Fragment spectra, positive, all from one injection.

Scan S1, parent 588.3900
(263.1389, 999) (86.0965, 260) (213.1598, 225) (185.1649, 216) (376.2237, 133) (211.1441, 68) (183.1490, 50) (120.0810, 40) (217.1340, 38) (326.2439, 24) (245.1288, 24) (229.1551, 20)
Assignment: No annotation. RT 198 s.

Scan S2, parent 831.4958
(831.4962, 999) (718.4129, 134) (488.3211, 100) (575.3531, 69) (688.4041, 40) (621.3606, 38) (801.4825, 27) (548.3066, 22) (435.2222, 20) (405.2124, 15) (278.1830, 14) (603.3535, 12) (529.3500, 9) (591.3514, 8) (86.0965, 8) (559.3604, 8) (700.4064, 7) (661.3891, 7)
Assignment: No annotation. RT 200 s.

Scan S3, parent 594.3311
(263.1389, 999) [C14H19N2O3+] (86.0966, 248) [C5H12N+] (120.0810, 234) [C8H10N+] (191.1180, 174) [C11H15N2O+] (219.1126, 170) [C12H15N2O2+] (217.1340, 67) [C13H17N2O+] (245.1278, 48) [C14H17N2O2+] (293.2100, 46) [C18H29O3+] (376.2221, 28) (246.0966, 22) (410.2070, 21)
Assignment: Composition C32H44N5O6+; not identified further. (p = 0.96). RT 199 s.

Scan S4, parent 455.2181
(177.0548, 999) [C10H9O3+] (279.1701, 343) [C15H23N2O3+ loss of C10H8O3] (145.0285, 248) [C9H5O2+] (455.2174, 36) [precursor] (117.0336, 28) [C8H5O+] (86.0966, 21)
Assignment: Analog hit: Diferuloyl putrescine | COc1cc(C=CC(=O)NCCCCNC(=O)C=Cc2ccc(O)c(OC)c2)ccc1O | [M+H]+ | delta +14.0157 | +CH2. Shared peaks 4, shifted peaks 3. Formula C25H30N2O6, [M+H]+. Likely change: one more CH2 (methylated form or homolog). The scaffold is a hypothesis. RT 202 s.

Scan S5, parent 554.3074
(120.0809, 999) [C8H10N+] (162.0916, 985) [C10H12NO+] (275.1756, 706) [C16H23N2O2+] (86.0966, 633) [C5H12N+] (233.1653, 396) [C14H21N2O+] (303.1702, 287) [C17H23N2O3+] (261.1599, 223) [C15H21N2O2+] (128.1072, 220) [C7H14NO+] (245.1867, 191) [C12H25N2O3+] (359.1969, 168) [C20H27N2O4+ loss of C7H17NO5] (229.1709, 153) [C15H21N2+] (434.2643, 142) [C23H36N3O5+ loss of C4H8O4] (311.1746, 125) (285.1605, 118) [C17H21N2O2+] (257.1657, 71) [C16H21N2O+] (264.1226, 65) [C14H18NO4+] (212.1280, 55) [C11H18NO3+] (246.1129, 55) [C14H16NO3+]
Assignment: C27H44N3O9+; most likely C27H43N3O9 as [M+H]+. No structure assigned. (p = 0.93). RT 199 s.

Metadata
Organism: Zea mays, Bacillus subtilis
Instrument: Q-Exactive
Preparation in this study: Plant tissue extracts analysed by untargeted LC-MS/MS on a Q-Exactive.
Material: seed
Time: time point T2
Project: Corn Time Laps II
Repository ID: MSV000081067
